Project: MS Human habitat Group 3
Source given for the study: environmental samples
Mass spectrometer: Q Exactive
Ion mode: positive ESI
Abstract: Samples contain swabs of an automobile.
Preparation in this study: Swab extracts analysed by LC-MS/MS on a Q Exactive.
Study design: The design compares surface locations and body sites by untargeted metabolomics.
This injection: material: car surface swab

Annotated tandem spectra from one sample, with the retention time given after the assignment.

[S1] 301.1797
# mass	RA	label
81.070	5	C6H9+
95.086	12	C7H11+
109.101	37	C8H13+
117.070	5	C9H9+
121.101	5	C9H13+
131.085	51	C10H11+
132.089	6
133.066	5
143.086	7	C11H11+
173.096	4	C12H13O+
240.232	9
255.174	47	C18H23O+ (CH2O2 lost)
256.177	10
301.179	100	C19H25O3+ (precursor)
[S2] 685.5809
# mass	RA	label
89.060	3
240.232	100	C15H30NO+
241.235	18
343.295	12	C19H39N2O3+
344.298	3
[S3] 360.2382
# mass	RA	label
81.070	12	C6H9+
95.086	14	C7H11+
100.040	19	C4H6NO2+
109.101	9	C8H13+
114.055	10	C5H8NO2+
118.050	25	C4H8NO3+
132.066	29	C5H10NO3+
142.052	12
160.060	40	C6H10NO4+
178.071	100	C6H12NO5+
226.216	45	C14H28NO+
227.200	29	C14H27O2+
229.143	16	C12H21O4+
305.138	10
[S4] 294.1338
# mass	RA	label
81.070	7	C6H9+
93.070	8	C7H9+
95.050	6	C6H7O+
95.086	9	C7H11+
107.086	8	C8H11+
109.101	7	C8H13+
151.112	8	C10H15O+
195.138	13	C12H19O2+ (C3HNO3 lost)
205.086	60	C12H13O3+ (C3H7NO2 lost)
206.089	9
223.096	100	C12H15O4+ (C3H5NO lost)
224.100	17
277.216	11
294.134	9	C15H20NO5+ (precursor)
[S5] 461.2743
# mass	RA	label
83.050	9	C5H7O+
83.086	32	C6H11+
101.060	39	C5H9O2+
111.044	78	C6H7O2+
129.055	69	C6H9O3+
147.065	32	C6H11O4+
211.133	21	C12H19O3+
215.128	100	C11H19O4+
216.131	14
229.143	19	C12H21O4+
315.216	29	C17H31O5+
316.220	6
443.264	49	C23H39O8+ (H2O lost)
444.267	15
[S6] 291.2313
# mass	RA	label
81.070	50	C6H9+
93.070	24	C7H9+
95.086	100	C7H11+
107.086	47	C8H11+
109.101	54	C8H13+
121.101	57	C9H13+
123.117	38	C9H15+
133.101	20
135.117	28	C10H15+
149.096	28	C10H13O+
245.226	62	C18H29+ (CH2O2 lost)
273.220	23	C19H29O+ (H2O lost)
275.200	50	C18H27O2+ (CH4 lost)
291.231	35	C19H31O2+ (precursor)
[S7] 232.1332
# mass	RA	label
176.083	1
190.122	1
191.106	34	C12H15O2+ (C2H3N lost)
192.110	5
232.133	100	C14H18NO2+ (precursor)
[S8] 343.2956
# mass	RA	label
81.070	4
83.086	6	C6H11+
93.070	3
95.086	5	C7H11+
97.102	7	C7H13+
107.086	3
109.102	4
121.101	3
125.096	10	C8H13O+
139.112	4
175.099	3
189.112	17
240.232	100	C15H30NO+
241.235	20
[S9] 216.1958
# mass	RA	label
81.070	31	C6H9+
83.086	4	C6H11+
85.102	37	C6H13+
95.086	42	C7H11+
96.089	3
97.101	5	C7H13+
125.096	3
137.132	9	C10H17+ (C2H9NO2 lost)
155.143	33	C10H19O+ (C2H7NO lost)
156.146	5
198.185	31	C12H24NO+ (H2O lost)
199.169	100	C12H23O2+ (NH3 lost)
200.172	15
216.196	61	C12H26NO2+ (precursor)
[S10] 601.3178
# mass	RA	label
81.070	20	C6H9+
89.060	50	C4H9O2+
95.086	19	C7H11+
97.102	36	C7H13+
123.081	52	C8H11O+
125.096	55	C8H13O+
133.086	32
153.091	25	C9H13O2+
189.112	56	C9H17O4+
227.127	100	C12H19O4+
228.131	16
397.221	27	C21H33O7+
413.216	44	C21H33O8+
583.311	29	C30H47O11+ (H2O lost)
[S11] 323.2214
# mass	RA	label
95.086	9	C7H11+
113.096	9	C7H13O+
121.101	12	C9H13+
161.132	9	C12H17+
173.132	100	C13H17+
174.136	16
185.132	8
241.195	22	C18H25+ (CH6O4 lost)
259.205	100	C18H27O+ (CH2O2 + H2O lost)
260.209	26
277.217	9	C18H29O2+ (CH2O2 lost)
287.200	19	C19H27O2+ (2 H2O lost)
305.211	12	C19H29O3+ (H2O lost)
323.221	21	C19H31O4+ (precursor)
[S12] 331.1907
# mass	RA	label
81.070	7	C6H9+
95.086	6	C7H11+
137.060	8	C8H9O2+
145.065	8	C10H9O+
167.070	8	C9H11O3+
171.080	7	C12H11O+
203.107	100	C13H15O2+
204.110	17
215.107	7	C14H15O2+
227.143	7	C16H19O+
267.174	7	C19H23O+ (CH2O2 + H2O lost)
285.185	9	C19H25O2+ (CH2O2 lost)
313.180	8	C20H25O3+ (H2O lost)
331.190	84	C20H27O4+ (precursor)
[S13] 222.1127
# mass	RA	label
81.070	3
93.070	3
95.049	3
95.086	3
107.086	4
119.086	3
121.101	3
123.081	3
149.023	15	C8H5O3+ (C4H11N lost)
167.070	8	C9H11O3+ (C3H5N lost)
205.086	100	C12H13O3+ (NH3 lost)
205.123	3
206.089	15
222.112	8	C12H16NO3+ (precursor)
[S14] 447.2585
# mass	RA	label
83.050	5	C5H7O+
101.060	20	C5H9O2+
111.044	37	C6H7O2+
129.055	33	C6H9O3+
133.065	5	C9H9O+
147.065	20	C6H11O4+
179.107	4
197.117	6	C11H17O3+
215.128	100	C11H19O4+
216.131	14
301.200	16	C16H29O5+
302.204	4
429.248	30	C22H37O8+ (H2O lost)
430.251	10

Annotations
S1 (301.1797): The ion is C19H25O3+. Likely class: Prenol lipids. RT 4.81 min.
S2 (685.5809): The ion is C38H77N4O6+. RT 4.30 min.
Structure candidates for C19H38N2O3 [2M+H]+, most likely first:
  Lauramidopropyl betaine, CCCCCCCCCCCC(=O)NCCC[N+](C)(C)CC(=O)[O-]: 0.30
  other: 0.70
S3 (360.2382): Likely formula C18H33NO6 ([M+H]+, ion C18H34NO6+). RT 4.85 min.
S4 (294.1338): The ion is C15H20NO5+. RT 4.23 min.
S5 (461.2743): Likely formula C23H40O9 ([M+H]+, ion C23H41O9+). RT 4.49 min.
S6 (291.2313): The ion is C19H31O2+. RT 4.57 min.
S7 (232.1332): The ion is C14H18NO2+. RT 4.12 min.
S8 (343.2956): The ion is C19H39N2O3+. RT 4.72 min.
S9 (216.1958): Likely formula C12H25NO2 ([M+H]+, ion C12H26NO2+). RT 4.24 min.
Structure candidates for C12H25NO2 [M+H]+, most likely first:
  NAE 10:0, CCCCCCCCCC(=O)NCCO: 0.46
  2-aminoethyl decanoate, CCCCCCCCCC(=O)OCCN: 0.06
  other: 0.48
S10 (601.3178): Likely formula C30H48O12 ([M+H]+, ion C30H49O12+). RT 4.81 min.
S11 (323.2214): The ion is C19H31O4+. RT 4.48 min.
S12 (331.1907): The ion is C20H27O4+. Likely class: Prenol lipids. RT 4.03 min.
S13 (222.1127): The ion is C12H16NO3+. RT 3.98 min.
S14 (447.2585): Likely formula C22H38O9 ([M+H]+, ion C22H39O9+). RT 4.43 min.
